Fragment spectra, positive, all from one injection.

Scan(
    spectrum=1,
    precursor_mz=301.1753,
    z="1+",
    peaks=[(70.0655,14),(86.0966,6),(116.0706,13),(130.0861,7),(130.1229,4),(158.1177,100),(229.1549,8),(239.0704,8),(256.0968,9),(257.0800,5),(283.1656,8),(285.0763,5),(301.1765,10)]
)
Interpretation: C14H25N2O5+; most likely C14H24N2O5 as [M+H]+. No structure assigned. (p = 0.93). Eluted at 1.2 min.
Peak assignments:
  301.1765: precursor
  283.1656: C14H23N2O4+ (H2O lost)
  229.1549: C11H21N2O3+ (C3H4O2 lost)
  158.1177: C8H16NO2+
  130.1229: C7H16NO+
  130.0861: C6H12NO2+
  116.0706: C5H10NO2+
  86.0966: C5H12N+
  70.0655: C4H8N+

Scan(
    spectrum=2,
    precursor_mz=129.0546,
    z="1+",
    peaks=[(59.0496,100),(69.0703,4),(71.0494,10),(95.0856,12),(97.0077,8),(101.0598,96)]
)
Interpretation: The ion is C6H9O3+. (p = 1.00). Eluted at 1.2 min.
Peak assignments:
  101.0598: C5H9O2+ (CO lost)
  71.0494: C4H7O+ (C2H2O2 lost)
  59.0496: C3H7O+ (C3H2O2 lost)

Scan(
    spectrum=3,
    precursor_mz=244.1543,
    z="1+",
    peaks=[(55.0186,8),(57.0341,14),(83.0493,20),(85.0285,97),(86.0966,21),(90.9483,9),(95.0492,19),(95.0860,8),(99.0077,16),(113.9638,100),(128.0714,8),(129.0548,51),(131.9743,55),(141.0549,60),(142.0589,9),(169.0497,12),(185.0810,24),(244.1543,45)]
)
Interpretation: [M+H]+ of CAR 5:1, C12H21NO4 (rule-based lipid annotation). Eluted at 1.3 min.
Peak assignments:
  244.1543: precursor
  185.0810: C9H13O4+ (C3H9N lost)
  141.0549: C7H9O3+
  129.0548: C6H9O3+
  128.0714: C6H10NO2+
  99.0077: C4H3O3+
  95.0860: C7H11+
  95.0492: C6H7O+
  86.0966: C5H12N+
  85.0285: C4H5O2+
  83.0493: C5H7O+
  57.0341: C3H5O+
  55.0186: C3H3O+

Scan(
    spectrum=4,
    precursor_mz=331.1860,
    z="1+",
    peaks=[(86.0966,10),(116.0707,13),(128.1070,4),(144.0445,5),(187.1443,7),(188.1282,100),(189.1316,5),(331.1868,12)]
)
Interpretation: C15H27N2O6+; most likely C15H26N2O6 as [M+H]+. No structure assigned. Class: Carboxylic acids and derivatives. (p = 0.70). Eluted at 1.3 min.
Peak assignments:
  331.1868: precursor
  188.1282: C9H18NO3+
  187.1443: C9H19N2O2+
  144.0445: C9H6NO+
  128.1070: C7H14NO+
  116.0707: C5H10NO2+
  86.0966: C5H12N+

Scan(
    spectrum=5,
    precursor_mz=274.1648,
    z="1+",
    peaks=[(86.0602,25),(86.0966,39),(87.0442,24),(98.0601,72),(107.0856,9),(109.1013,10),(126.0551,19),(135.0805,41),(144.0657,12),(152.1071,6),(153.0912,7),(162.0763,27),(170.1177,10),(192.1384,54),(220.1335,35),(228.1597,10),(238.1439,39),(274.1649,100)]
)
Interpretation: C13H24NO5+; most likely C13H23NO5 as [M+H]+. No structure assigned. Class: Carboxylic acids and derivatives. (p = 0.92). Eluted at 1.3 min.
Peak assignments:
  274.1649: precursor
  238.1439: C13H20NO3+ (2 H2O lost)
  228.1597: C12H22NO3+ (CH2O2 lost)
  220.1335: C13H18NO2+ (3 H2O lost)
  192.1384: C12H18NO+ (CH6O4 lost)
  170.1177: C9H16NO2+
  162.0763: C6H12NO4+
  153.0912: C9H13O2+
  152.1071: C9H14NO+
  144.0657: C6H10NO3+
  135.0805: C9H11O+
  126.0551: C6H8NO2+
  109.1013: C8H13+
  107.0856: C8H11+
  98.0601: C5H8NO+
  87.0442: C4H7O2+
  86.0966: C5H12N+
  86.0602: C4H8NO+

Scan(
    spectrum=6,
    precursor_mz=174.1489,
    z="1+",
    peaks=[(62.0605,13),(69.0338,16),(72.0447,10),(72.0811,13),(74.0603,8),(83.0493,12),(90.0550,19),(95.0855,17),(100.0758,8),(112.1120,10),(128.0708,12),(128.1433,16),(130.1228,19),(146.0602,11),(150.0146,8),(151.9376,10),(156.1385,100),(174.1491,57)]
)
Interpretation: C9H20NO2+; most likely C9H19NO2 as [M+H]+. No structure assigned. (p = 0.90). Eluted at 1.3 min.
Peak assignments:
  174.1491: precursor
  156.1385: C9H18NO+ (H2O lost)
  130.1228: C7H16NO+ (C2H4O lost)
  128.1433: C8H18N+ (CH2O2 lost)
  112.1120: C7H14N+ (C2H6O2 lost)
  100.0758: C5H10NO+ (C4H10O lost)
  95.0855: C7H11+ (C2H9NO2 lost)
  90.0550: C3H8NO2+ (C6H12 lost)
  83.0493: C5H7O+ (C4H13NO lost)
  74.0603: C3H8NO+
  72.0811: C4H10N+
  72.0447: C3H6NO+
  69.0338: C4H5O+
  62.0605: C2H8NO+

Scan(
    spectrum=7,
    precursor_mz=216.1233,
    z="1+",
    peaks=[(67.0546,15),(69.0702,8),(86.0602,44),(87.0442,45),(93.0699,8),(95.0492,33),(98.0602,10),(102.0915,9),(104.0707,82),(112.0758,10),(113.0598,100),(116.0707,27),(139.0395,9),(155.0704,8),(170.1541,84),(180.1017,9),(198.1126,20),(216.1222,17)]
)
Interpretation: The ion is C10H18NO4+. (p = 1.00). Eluted at 1.4 min.
Ranked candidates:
  Fuscoatramide, CC(=CC(=O)NCCCC(=O)O)CCO as [M+H]+, p=8%
  Hopantenic acid, CC(C)(CO)C(O)C(=O)NCCCC(=O)O as [M+H-H2O]+, p=6%
  something else, p=86%
Peak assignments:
  216.1222: precursor
  198.1126: C10H16NO3+ (H2O lost)
  180.1017: C10H14NO2+ (2 H2O lost)
  155.0704: C8H11O3+ (C2H7NO lost)
  139.0395: C7H7O3+ (C3H11NO lost)
  116.0707: C5H10NO2+
  113.0598: C6H9O2+
  112.0758: C6H10NO+
  104.0707: C4H10NO2+
  102.0915: C5H12NO+
  98.0602: C5H8NO+
  95.0492: C6H7O+
  93.0699: C7H9+
  87.0442: C4H7O2+
  86.0602: C4H8NO+
  69.0702: C5H9+
  67.0546: C5H7+

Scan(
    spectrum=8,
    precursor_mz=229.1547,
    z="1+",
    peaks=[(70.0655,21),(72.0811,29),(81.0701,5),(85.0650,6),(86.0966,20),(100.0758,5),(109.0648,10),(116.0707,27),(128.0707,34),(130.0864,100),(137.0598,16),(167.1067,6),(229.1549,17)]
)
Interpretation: C11H21N2O3+; most likely C11H20N2O3 as [M+H]+. No structure assigned. Class: Carboxylic acids and derivatives. (p = 0.92). Eluted at 1.4 min.
Peak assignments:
  229.1549: precursor
  167.1067: C10H15O2+ (CH6N2O lost)
  137.0598: C8H9O2+ (C3H12N2O lost)
  130.0864: C6H12NO2+ (C5H9NO lost)
  128.0707: C6H10NO2+
  116.0707: C5H10NO2+
  109.0648: C7H9O+
  100.0758: C5H10NO+
  86.0966: C5H12N+
  85.0650: C5H9O+
  81.0701: C6H9+
  72.0811: C4H10N+
  70.0655: C4H8N+

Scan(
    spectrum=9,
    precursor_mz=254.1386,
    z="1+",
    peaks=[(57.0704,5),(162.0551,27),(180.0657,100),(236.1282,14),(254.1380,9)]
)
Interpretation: C13H20NO4+; most likely C13H19NO4 as [M+H]+. No structure assigned. (p = 0.93). Eluted at 1.4 min.
Ranked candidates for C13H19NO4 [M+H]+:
  Hantzsch ester, CCOC(=O)C1=C(C)NC(C)=C(C(=O)OCC)C1, p=16%
  something else, p=84%
Peak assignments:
  254.1380: precursor
  236.1282: C13H18NO3+ (H2O lost)
  180.0657: C9H10NO3+ (C4H10O lost)
  57.0704: C4H9+

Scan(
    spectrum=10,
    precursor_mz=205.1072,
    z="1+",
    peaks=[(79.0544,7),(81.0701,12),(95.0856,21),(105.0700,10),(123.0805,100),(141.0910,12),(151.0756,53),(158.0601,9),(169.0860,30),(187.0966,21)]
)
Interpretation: Level 3: related to the [M+H]+ ion of Hydroxysebacic acid, O=C(O)CCCCCCC(O)CC(=O)O, with -CH2 (-14.0157 Da). 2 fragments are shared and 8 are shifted. So [M+H]+ of C9H16O5. The formula is firmer than the structure. Eluted at 1.4 min.
Peak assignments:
  187.0966: C9H15O4+ (H2O lost)
  169.0860: C9H13O3+ (2 H2O lost)
  151.0756: C9H11O2+ (3 H2O lost)
  141.0910: C8H13O2+ (CH2O2 + H2O lost)
  123.0805: C8H11O+ (CH6O4 lost)
  105.0700: C8H9+
  95.0856: C7H11+
  81.0701: C6H9+
  79.0544: C6H7+

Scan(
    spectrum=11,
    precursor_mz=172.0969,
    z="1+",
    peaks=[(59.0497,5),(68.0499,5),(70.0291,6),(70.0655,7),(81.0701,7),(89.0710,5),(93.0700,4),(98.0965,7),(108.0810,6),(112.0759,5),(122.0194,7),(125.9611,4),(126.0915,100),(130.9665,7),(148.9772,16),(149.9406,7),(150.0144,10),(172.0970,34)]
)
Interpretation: The ion is C8H14NO3+. (p = 1.00). Eluted at 1.4 min.
Peak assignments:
  172.0970: precursor
  126.0915: C7H12NO+ (CH2O2 lost)
  112.0759: C6H10NO+ (C2H4O2 lost)
  108.0810: C7H10N+ (CH2O2 + H2O lost)
  98.0965: C6H12N+ (C2H2O3 lost)
  93.0700: C7H9+ (CH5NO3 lost)
  81.0701: C6H9+ (C2H5NO3 lost)
  70.0655: C4H8N+
  70.0291: C3H4NO+
  68.0499: C4H6N+
  59.0497: C3H7O+

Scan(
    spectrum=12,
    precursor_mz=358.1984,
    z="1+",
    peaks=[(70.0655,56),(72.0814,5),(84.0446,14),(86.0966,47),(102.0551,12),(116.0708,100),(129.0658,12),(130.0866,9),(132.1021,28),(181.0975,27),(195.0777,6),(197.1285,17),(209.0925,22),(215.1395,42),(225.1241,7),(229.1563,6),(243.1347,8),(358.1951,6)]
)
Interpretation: C16H28N3O6+; most likely C16H27N3O6 as [M+H]+. No structure assigned. Class: Carboxylic acids and derivatives. (p = 0.99). Eluted at 1.4 min.
Peak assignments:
  358.1951: precursor
  243.1347: C11H19N2O4+
  225.1241: C11H17N2O3+
  215.1395: C10H19N2O3+
  209.0925: C10H13N2O3+
  197.1285: C10H17N2O2+
  181.0975: C9H13N2O2+
  132.1021: C6H14NO2+
  130.0866: C6H12NO2+
  129.0658: C5H9N2O2+
  116.0708: C5H10NO2+
  102.0551: C4H8NO2+
  86.0966: C5H12N+
  84.0446: C4H6NO+
  72.0814: C4H10N+
  70.0655: C4H8N+

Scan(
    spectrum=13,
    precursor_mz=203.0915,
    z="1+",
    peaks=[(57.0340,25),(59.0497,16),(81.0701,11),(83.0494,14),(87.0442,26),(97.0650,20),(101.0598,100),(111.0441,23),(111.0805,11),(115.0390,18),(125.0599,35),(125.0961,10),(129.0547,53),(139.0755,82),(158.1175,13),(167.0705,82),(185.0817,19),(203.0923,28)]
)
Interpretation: The ion is C9H15O5+. (p = 0.92). Eluted at 1.4 min.
Peak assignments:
  203.0923: precursor
  185.0817: C9H13O4+ (H2O lost)
  167.0705: C9H11O3+ (2 H2O lost)
  139.0755: C8H11O2+ (CH2O2 + H2O lost)
  129.0547: C6H9O3+ (C3H6O2 lost)
  125.0961: C8H13O+ (CH2O4 lost)
  125.0599: C7H9O2+ (C2H6O3 lost)
  115.0390: C5H7O3+ (C4H8O2 lost)
  111.0805: C7H11O+ (C2H4O4 lost)
  111.0441: C6H7O2+ (C3H8O3 lost)
  101.0598: C5H9O2+
  97.0650: C6H9O+
  87.0442: C4H7O2+
  83.0494: C5H7O+
  81.0701: C6H9+
  59.0497: C3H7O+
  57.0340: C3H5O+

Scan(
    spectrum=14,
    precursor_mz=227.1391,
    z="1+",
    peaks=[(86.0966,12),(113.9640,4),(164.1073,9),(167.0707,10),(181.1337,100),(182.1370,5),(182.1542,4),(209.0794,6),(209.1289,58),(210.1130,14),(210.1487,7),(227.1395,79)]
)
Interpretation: C11H19N2O3+; most likely C11H18N2O3 as [M+H]+. No structure assigned. (p = 0.92). Eluted at 1.5 min.
Peak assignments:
  227.1395: precursor
  210.1130: C11H16NO3+ (NH3 lost)
  209.1289: C11H17N2O2+ (H2O lost)
  181.1337: C10H17N2O+ (CH2O2 lost)
  167.0707: C9H11O3+ (C2H8N2 lost)
  164.1073: C10H14NO+ (CH5NO2 lost)
  86.0966: C5H12N+

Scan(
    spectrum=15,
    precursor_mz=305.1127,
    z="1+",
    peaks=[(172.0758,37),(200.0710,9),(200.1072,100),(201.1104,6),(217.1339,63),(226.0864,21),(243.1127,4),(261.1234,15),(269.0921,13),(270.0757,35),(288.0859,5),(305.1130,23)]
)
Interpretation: The ion is C15H17N2O5+. (p = 0.93). Eluted at 1.5 min.
Peak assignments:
  305.1130: precursor
  288.0859: C15H14NO5+ (NH3 lost)
  270.0757: C15H12NO4+ (H2O + NH3 lost)
  269.0921: C15H13N2O3+ (2 H2O lost)
  261.1234: C14H17N2O3+ (CO2 lost)
  243.1127: C14H15N2O2+ (CH2O3 lost)
  226.0864: C14H12NO2+ (CH5NO3 lost)
  217.1339: C13H17N2O+ (C2O4 lost)
  200.1072: C13H14NO+
  200.0710: C12H10NO2+
  172.0758: C11H10NO+

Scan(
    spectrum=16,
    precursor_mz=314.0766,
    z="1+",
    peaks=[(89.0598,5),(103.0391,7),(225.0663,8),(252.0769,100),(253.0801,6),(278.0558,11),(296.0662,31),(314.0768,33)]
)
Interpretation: C15H12N3O5+; most likely C15H11N3O5 as [M+H]+. No structure assigned. (p = 0.97). Eluted at 1.5 min.
Peak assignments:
  314.0768: precursor
  296.0662: C15H10N3O4+ (H2O lost)
  278.0558: C15H8N3O3+ (2 H2O lost)
  252.0769: C14H10N3O2+ (CH2O3 lost)
  225.0663: C13H9N2O2+ (C2H3NO3 lost)

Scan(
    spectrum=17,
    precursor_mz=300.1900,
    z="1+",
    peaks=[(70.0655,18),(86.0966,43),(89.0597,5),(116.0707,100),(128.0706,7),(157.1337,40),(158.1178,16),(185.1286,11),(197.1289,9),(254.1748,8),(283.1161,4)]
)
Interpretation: C14H26N3O4+; most likely C14H25N3O4 as [M+H]+. No structure assigned. (p = 0.96). Eluted at 1.5 min.
Ranked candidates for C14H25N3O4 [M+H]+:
  Ala-Ile-Pro, CCC(C)C(NC(=O)C(C)N)C(=O)N1CCCC1C(=O)O, p=11%
  Ala-Leu-Pro, CC(C)CC(NC(=O)C(C)N)C(=O)N1CCCC1C(=O)O, p=9%
  something else, p=80%
Peak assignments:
  197.1289: C10H17N2O2+
  185.1286: C9H17N2O2+
  158.1178: C8H16NO2+
  157.1337: C8H17N2O+
  128.0706: C6H10NO2+
  116.0707: C5H10NO2+
  86.0966: C5H12N+
  70.0655: C4H8N+

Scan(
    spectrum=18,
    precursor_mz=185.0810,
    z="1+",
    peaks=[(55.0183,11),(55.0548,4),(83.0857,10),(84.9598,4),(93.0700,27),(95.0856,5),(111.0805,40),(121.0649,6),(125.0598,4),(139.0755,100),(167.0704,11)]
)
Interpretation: C9H13O4+; most likely C9H12O4 as [M+H]+. No structure assigned. (p = 0.87). Eluted at 1.5 min.
Peak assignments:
  167.0704: C9H11O3+ (H2O lost)
  139.0755: C8H11O2+ (CH2O2 lost)
  125.0598: C7H9O2+ (C2H4O2 lost)
  121.0649: C8H9O+ (CH2O2 + H2O lost)
  111.0805: C7H11O+ (C2H2O3 lost)
  95.0856: C7H11+ (C2H2O4 lost)
  93.0700: C7H9+ (C2H4O4 lost)
  83.0857: C6H11+
  55.0548: C4H7+
  55.0183: C3H3O+

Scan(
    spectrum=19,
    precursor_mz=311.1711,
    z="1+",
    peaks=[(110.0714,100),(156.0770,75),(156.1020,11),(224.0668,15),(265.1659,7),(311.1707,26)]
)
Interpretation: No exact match. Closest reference: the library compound, CCCCC(=O)NC(Cc1c[nH]cn1)C(=O)O ([M+H]+ 240.1343), shifted by +71.0371 (+C3H5NO). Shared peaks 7, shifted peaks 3. Likely C14H22N4O4, observed as [M+H]+. The link is tentative. Eluted at 1.6 min.
Peak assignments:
  311.1707: precursor
  265.1659: C13H21N4O2+ (CH2O2 lost)
  156.1020: C8H14NO2+
  156.0770: C6H10N3O2+
  110.0714: C5H8N3+

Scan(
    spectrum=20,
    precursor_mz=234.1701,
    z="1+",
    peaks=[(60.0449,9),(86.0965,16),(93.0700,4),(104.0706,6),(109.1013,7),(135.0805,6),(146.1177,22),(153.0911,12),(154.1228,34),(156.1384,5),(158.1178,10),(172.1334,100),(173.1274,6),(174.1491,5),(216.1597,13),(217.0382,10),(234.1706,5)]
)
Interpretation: The ion is C11H24NO4+. (p = 0.99). Eluted at 1.6 min.
Peak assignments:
  234.1706: precursor
  216.1597: C11H22NO3+ (H2O lost)
  174.1491: C9H20NO2+ (C2H4O2 lost)
  172.1334: C9H18NO2+ (C2H6O2 lost)
  158.1178: C8H16NO2+ (C3H8O2 lost)
  156.1384: C9H18NO+ (C2H6O3 lost)
  154.1228: C9H16NO+ (C2H8O3 lost)
  153.0911: C9H13O2+ (C2H11NO2 lost)
  146.1177: C7H16NO2+ (C4H8O2 lost)
  135.0805: C9H11O+ (C2H13NO3 lost)
  109.1013: C8H13+
  104.0706: C4H10NO2+
  93.0700: C7H9+
  86.0965: C5H12N+
  60.0449: C2H6NO+

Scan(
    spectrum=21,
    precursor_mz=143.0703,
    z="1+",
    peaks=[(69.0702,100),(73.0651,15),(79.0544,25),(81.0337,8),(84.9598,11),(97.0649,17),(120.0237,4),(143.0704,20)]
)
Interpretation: The ion is C7H11O3+. (p = 1.00). Eluted at 1.6 min.
Peak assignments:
  143.0704: precursor
  97.0649: C6H9O+ (CH2O2 lost)
  81.0337: C5H5O+ (C2H6O2 lost)
  79.0544: C6H7+ (CH2O2 + H2O lost)
  73.0651: C4H9O+ (C3H2O2 lost)
  69.0702: C5H9+ (C2H2O3 lost)

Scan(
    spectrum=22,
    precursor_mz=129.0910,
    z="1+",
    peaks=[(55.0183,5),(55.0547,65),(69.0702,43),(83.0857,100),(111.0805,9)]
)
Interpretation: C7H13O2+; most likely C7H12O2 as [M+H]+. No structure assigned. Class: Lactones. (p = 0.94). Eluted at 1.6 min.
Ranked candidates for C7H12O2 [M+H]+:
  CCC1CCCC(=O)O1, p=4%
  4-butan-2-yloxetan-2-one, CCC(C)C1CC(=O)O1, p=4%
  CC1CCC(=O)OC1C, p=4%
  something else, p=88%
Peak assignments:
  111.0805: C7H11O+ (H2O lost)
  83.0857: C6H11+ (CH2O2 lost)
  69.0702: C5H9+ (C2H4O2 lost)
  55.0547: C4H7+ (C3H6O2 lost)
  55.0183: C3H3O+ (C4H10O lost)

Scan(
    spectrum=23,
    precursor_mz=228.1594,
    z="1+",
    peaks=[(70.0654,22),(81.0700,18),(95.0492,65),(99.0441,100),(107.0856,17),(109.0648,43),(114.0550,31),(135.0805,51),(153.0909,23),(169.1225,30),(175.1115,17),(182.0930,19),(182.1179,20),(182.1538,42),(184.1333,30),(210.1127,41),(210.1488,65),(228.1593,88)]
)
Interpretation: The ion is C12H22NO3+. (p = 1.00). Eluted at 1.7 min.
Peak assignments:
  228.1593: precursor
  210.1488: C12H20NO2+ (H2O lost)
  184.1333: C10H18NO2+ (C2H4O lost)
  182.1538: C11H20NO+ (CH2O2 lost)
  182.1179: C10H16NO2+ (C2H6O lost)
  182.0930: C10H14O3+•
  175.1115: C12H15O+ (2 H2O + NH3 lost)
  169.1225: C10H17O2+ (C2H5NO lost)
  153.0909: C9H13O2+ (C3H9NO lost)
  135.0805: C9H11O+ (C3H11NO2 lost)
  114.0550: C5H8NO2+
  109.0648: C7H9O+
  107.0856: C8H11+
  99.0441: C5H7O2+
  95.0492: C6H7O+
  81.0700: C6H9+
  70.0654: C4H8N+

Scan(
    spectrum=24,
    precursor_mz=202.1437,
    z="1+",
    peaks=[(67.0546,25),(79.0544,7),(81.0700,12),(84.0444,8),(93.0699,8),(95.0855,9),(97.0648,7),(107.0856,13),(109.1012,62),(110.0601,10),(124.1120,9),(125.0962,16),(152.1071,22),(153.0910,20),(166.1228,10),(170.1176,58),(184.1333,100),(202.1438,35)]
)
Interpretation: The ion is C10H20NO3+. (p = 0.99). Eluted at 1.7 min.
Peak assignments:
  202.1438: precursor
  184.1333: C10H18NO2+ (H2O lost)
  170.1176: C9H16NO2+ (CH4O lost)
  166.1228: C10H16NO+ (2 H2O lost)
  153.0910: C9H13O2+ (CH7NO lost)
  152.1071: C9H14NO+ (CH6O2 lost)
  125.0962: C8H13O+ (C2H7NO2 lost)
  124.1120: C8H14N+ (C2H6O3 lost)
  110.0601: C6H8NO+ (C4H12O2 lost)
  109.1012: C8H13+ (C2H7NO3 lost)
  107.0856: C8H11+ (C2H9NO3 lost)
  97.0648: C6H9O+
  95.0855: C7H11+
  93.0699: C7H9+
  84.0444: C4H6NO+
  81.0700: C6H9+
  79.0544: C6H7+
  67.0546: C5H7+

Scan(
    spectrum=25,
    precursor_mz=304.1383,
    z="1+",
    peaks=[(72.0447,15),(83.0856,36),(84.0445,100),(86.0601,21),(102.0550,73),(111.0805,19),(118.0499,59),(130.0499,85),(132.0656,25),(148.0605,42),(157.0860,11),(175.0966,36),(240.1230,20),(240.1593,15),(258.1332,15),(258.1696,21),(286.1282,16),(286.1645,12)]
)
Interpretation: C13H22NO7+; most likely C13H21NO7 as [M+H]+. No structure assigned. (p = 0.96). Eluted at 1.7 min.
Ranked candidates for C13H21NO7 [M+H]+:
  O=C(O)CCCCCCC(=O)NC(CCC(=O)O)C(=O)O (in silico), p=18%
  something else, p=82%
Peak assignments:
  286.1282: C13H20NO6+ (H2O lost)
  258.1332: C12H20NO5+ (CH2O2 lost)
  240.1230: C12H18NO4+ (CH2O2 + H2O lost)
  175.0966: C8H15O4+
  157.0860: C8H13O3+
  148.0605: C5H10NO4+
  132.0656: C5H10NO3+
  130.0499: C5H8NO3+
  118.0499: C4H8NO3+
  111.0805: C7H11O+
  102.0550: C4H8NO2+
  86.0601: C4H8NO+
  84.0445: C4H6NO+
  83.0856: C6H11+
  72.0447: C3H6NO+

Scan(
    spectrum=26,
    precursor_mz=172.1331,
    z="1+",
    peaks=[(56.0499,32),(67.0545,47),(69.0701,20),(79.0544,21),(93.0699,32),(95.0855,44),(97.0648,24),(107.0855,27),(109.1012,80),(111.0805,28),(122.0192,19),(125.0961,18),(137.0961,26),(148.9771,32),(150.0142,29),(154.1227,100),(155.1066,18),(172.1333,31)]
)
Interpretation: The ion is C9H18NO2+. May be an in-source fragment. (p = 0.99). Eluted at 1.8 min.
Peak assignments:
  172.1333: precursor
  155.1066: C9H15O2+ (NH3 lost)
  154.1227: C9H16NO+ (H2O lost)
  137.0961: C9H13O+ (H2O + NH3 lost)
  125.0961: C8H13O+ (CH5NO lost)
  111.0805: C7H11O+ (C2H7NO lost)
  109.1012: C8H13+ (CH5NO2 lost)
  107.0855: C8H11+ (CH7NO2 lost)
  97.0648: C6H9O+ (C3H9NO lost)
  95.0855: C7H11+ (C2H7NO2 lost)
  93.0699: C7H9+ (C2H9NO2 lost)
  79.0544: C6H7+ (C3H11NO2 lost)
  69.0701: C5H9+
  67.0545: C5H7+

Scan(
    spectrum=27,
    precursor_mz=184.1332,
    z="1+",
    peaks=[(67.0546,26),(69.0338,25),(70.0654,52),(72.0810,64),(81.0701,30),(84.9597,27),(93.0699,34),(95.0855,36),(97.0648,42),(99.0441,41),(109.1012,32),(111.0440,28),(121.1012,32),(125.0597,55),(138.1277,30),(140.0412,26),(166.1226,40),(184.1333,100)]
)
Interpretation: The ion is C10H18NO2+. (p = 1.00). Eluted at 1.8 min.
Peak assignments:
  184.1333: precursor
  166.1226: C10H16NO+ (H2O lost)
  125.0597: C7H9O2+ (C3H9N lost)
  111.0440: C6H7O2+ (C4H11N lost)
  109.1012: C8H13+ (C2H5NO2 lost)
  99.0441: C5H7O2+ (C5H11N lost)
  97.0648: C6H9O+ (C4H9NO lost)
  95.0855: C7H11+ (C3H7NO2 lost)
  93.0699: C7H9+ (C3H9NO2 lost)
  81.0701: C6H9+
  69.0338: C4H5O+
  67.0546: C5H7+

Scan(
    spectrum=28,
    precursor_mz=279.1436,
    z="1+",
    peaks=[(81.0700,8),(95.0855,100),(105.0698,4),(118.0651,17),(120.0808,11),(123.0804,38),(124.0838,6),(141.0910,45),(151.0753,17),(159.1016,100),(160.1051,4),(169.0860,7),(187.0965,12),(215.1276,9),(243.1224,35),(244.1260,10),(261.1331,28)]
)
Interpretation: Precursor ion composition C12H23O7+; no structure assigned. Eluted at 1.8 min.
Peak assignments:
  261.1331: C12H21O6+ (H2O lost)
  243.1224: C12H19O5+ (2 H2O lost)
  215.1276: C11H19O4+ (CH2O2 + H2O lost)
  187.0965: C9H15O4+ (C3H8O3 lost)
  169.0860: C9H13O3+
  159.1016: C8H15O3+
  151.0753: C9H11O2+
  141.0910: C8H13O2+
  123.0804: C8H11O+
  105.0698: C8H9+
  95.0855: C7H11+
  81.0700: C6H9+

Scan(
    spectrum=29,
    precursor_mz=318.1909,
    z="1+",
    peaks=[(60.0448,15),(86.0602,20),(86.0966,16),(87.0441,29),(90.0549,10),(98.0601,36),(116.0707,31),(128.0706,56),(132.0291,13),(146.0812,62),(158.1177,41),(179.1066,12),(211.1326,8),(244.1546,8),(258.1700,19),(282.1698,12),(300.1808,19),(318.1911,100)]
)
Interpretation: C15H28NO6+; most likely C15H27NO6 as [M+H]+. No structure assigned. (p = 0.82). Eluted at 1.8 min.
Peak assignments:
  318.1911: precursor
  300.1808: C15H26NO5+ (H2O lost)
  282.1698: C15H24NO4+ (2 H2O lost)
  258.1700: C13H24NO4+ (C2H4O2 lost)
  244.1546: C12H22NO4+ (C3H6O2 lost)
  211.1326: C12H19O3+
  158.1177: C8H16NO2+
  146.0812: C6H12NO3+
  132.0291: C4H6NO4+
  128.0706: C6H10NO2+
  116.0707: C5H10NO2+
  98.0601: C5H8NO+
  90.0549: C3H8NO2+
  87.0441: C4H7O2+
  86.0966: C5H12N+
  86.0602: C4H8NO+
  60.0448: C2H6NO+

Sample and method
Source given for the study: environmental samples
Acquired on: Q Exactive
Study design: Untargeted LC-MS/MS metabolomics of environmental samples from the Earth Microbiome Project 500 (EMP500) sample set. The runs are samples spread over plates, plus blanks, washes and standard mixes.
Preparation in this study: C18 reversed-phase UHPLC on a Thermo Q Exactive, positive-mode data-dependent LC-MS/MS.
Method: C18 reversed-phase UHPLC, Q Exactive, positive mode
Dataset: EMP 500 Metabolomics
Repository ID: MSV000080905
